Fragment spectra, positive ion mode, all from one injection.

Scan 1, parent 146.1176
72.0807	256	C4H10N+ (C3H6O2 lost)
86.0601	72
100.1120	999	C6H14N+ (CH2O2 lost)
112.1122	55
118.0652	113
123.9647	47
128.0493	44
146.1175	302	C7H16NO2+ (precursor)
ID: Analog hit: Pipecolic acid | O=C(O)C1CCCCN1 | [M+H]+ | delta +16.0313 | +CH4. Ion C7H16NO2+, neutral C7H15NO2. The scaffold is a hypothesis. Elutes at 1.2 min.

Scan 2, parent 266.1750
70.0654	28	C4H8N+
72.0807	209	C4H10N+
93.0572	68	C6H7N+•
94.0649	50	C6H8N+
106.0652	65	C7H8N+
107.0491	30	C7H7O+
120.0808	77	C8H10N+
134.0962	40	C9H12N+
137.0598	38	C8H9O2+
176.1431	78	C12H18N+ (C3H6O3 lost)
204.1382	244	C13H18NO+ (C2H6O2 lost)
248.1290	24
249.1318	26
266.1751	999	C15H24NO3+ (precursor)
ID: Tentative composition C15H24NO3+. (p = 0.70). Elutes at 3.6 min.

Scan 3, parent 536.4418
60.0445	35	C2H6NO+
70.0650	107	C4H8N+
72.0808	431	C4H10N+
81.0699	50	C6H9+
84.0806	88	C5H10N+
86.0964	157	C5H12N+
95.0853	67	C7H11+
112.1121	65	C7H14N+
119.0856	41	C9H11+
120.0806	209	C8H10N+
166.0866	50	C9H12NO2+
448.3420	565	C27H46NO4+ (C4H12N2 lost)
519.4161	191	C31H55N2O4+ (NH3 lost)
536.4417	999	C31H58N3O4+ (precursor)
ID: Ion formula C31H58N3O4+; adduct and structure open. (p = 0.99). Elutes at 4.3 min.

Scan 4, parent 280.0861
99.0438	65	C5H7O2+
120.0805	48	C8H10N+
134.0461	91	C5H4N5+
137.0595	42	C8H9O2+
149.0233	54
165.0226	65	C6H5N4S+
181.0414	54	C6H7N5S+•
182.0495	298	C6H8N5S+ (C5H6O2 lost)
217.0549	46	C10H9N4S+ (CH5NO2 lost)
217.0971	48
234.0805	513	C10H12N5S+ (CH2O2 lost)
235.1072	170
262.0752	377	C11H12N5OS+ (H2O lost)
280.0861	999	C11H14N5O2S+ (precursor)
ID: Ion C11H14N5O2S+, likely [M+H]+ of C11H13N5O2S; structure open. Likely class: Imidazopyrimidines. (p = 0.95). Elutes at 4.3 min.
Possible structures for C11H13N5O2S [M+H]+ (probability): CSc1nc(NCC=C(C)C(=O)O)c2[nH]cnc2n1 (in silico) 22%; other 78%

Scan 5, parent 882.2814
109.0283	59	C6H5O2+
119.0491	181	C8H7O+
127.0388	119	C6H7O3+
147.0440	999	C9H7O2+
ID: Ion C43H48NO19+, likely [M+NH4]+ of C43H44O19; structure open. (p = 0.99). Elutes at 5.5 min.
Possible structures for C43H44O19 [M+NH4]+ (probability): CC(=O)OCC1OC(OC2(COC(=O)C=Cc3ccc(O)cc3)OC(COC(=O)C=Cc3ccc(O)cc3)C(O)C2OC(=O)C=Cc2ccc(O)cc2)C(OC(C)=O)C(O)C1O (in silico) 7%; CC(=O)OCC1OC(OC2(COC(=O)C=Cc3ccc(O)cc3)OC(COC(=O)C=Cc3ccc(O)cc3)C(O)C2OC(=O)C=Cc2ccc(O)cc2)C(O)C(OC(C)=O)C1O (in silico) 5%; CC(=O)OCC1(OC2OC(CO)C(OC(C)=O)C(O)C2OC(=O)C=Cc2ccc(O)cc2)OC(COC(=O)C=Cc2ccc(O)cc2)C(O)C1OC(=O)C=Cc1ccc(O)cc1 5%; other 83%

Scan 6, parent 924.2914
109.0284	157	C6H5O2+
119.0491	205	C8H7O+
127.0389	68	C6H7O3+
147.0440	999	C9H7O2+
ID: Ion C45H50NO20+, likely [M+NH4]+ of C45H46O20; structure open. Likely class: Carboxylic acids and derivatives. (p = 0.96). Elutes at 5.7 min.
Possible structures for C45H46O20 [M+NH4]+ (probability): CC(=O)OCC1OC(OC2(COC(=O)C=Cc3ccc(O)cc3)OC(COC(=O)C=Cc3ccc(O)cc3)C(O)C2OC(=O)C=Cc2ccc(O)cc2)C(OC(C)=O)C(O)C1OC(C)=O (in silico) 20%; other 80%

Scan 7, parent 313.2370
55.0544	867	C4H7+
67.0542	699	C5H7+
69.0699	999	C5H9+
79.0542	281	C6H7+
81.0698	908	C6H9+
83.0854	772	C6H11+
93.0698	364	C7H9+
95.0854	913	C7H11+
97.1012	680	C7H13+
107.0853	293	C8H11+
109.1011	448	C8H13+
121.1011	321	C9H13+
263.2365	374
295.2266	708	C18H31O3+ (H2O lost)
ID: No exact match. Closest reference: FA 16:1 ([M+H]+ 255.2319), shifted by +58.0055 (+C2H2O2). Formula C18H32O4, [M+H]+. The scaffold is a hypothesis. Elutes at 6.9 min.

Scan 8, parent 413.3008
55.0543	64	C4H7+
69.0699	101	C5H9+
70.0287	140	C3H4NO+
81.0698	81	C6H9+
86.0962	57	C5H12N+
116.0341	532	C4H6NO3+
119.0854	44	C9H11+
137.0595	110	C8H9O2+
145.0607	999	C5H9N2O3+
149.0963	62	C10H13O+
177.0907	69	C11H13O2+
187.0714	47	C7H11N2O4+
395.2906	154	C22H39N2O4+ (H2O lost)
413.3041	247	C22H41N2O5+ (precursor)
ID: Ion formula C22H41N2O5+; adduct and structure open. Likely class: Carboxylic acids and derivatives. (p = 0.99). Elutes at 7.5 min.

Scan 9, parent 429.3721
69.0698	48	C5H9+
81.0699	47	C6H9+
109.1012	48	C8H13+
137.0958	105	C9H13O+
149.0960	136	C10H13O+
165.0909	999	C10H13O2+
205.1220	57	C13H17O2+
ID: Ion formula C29H49O2+; adduct and structure open. Likely class: Prenol lipids. (p = 0.96). Elutes at 8.1 min.

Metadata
Organism: Mus musculus
Acquired on: Q Exactive
This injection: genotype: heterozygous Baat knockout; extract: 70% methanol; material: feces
Data set: BAAT knockout mouse metabolome
MassIVE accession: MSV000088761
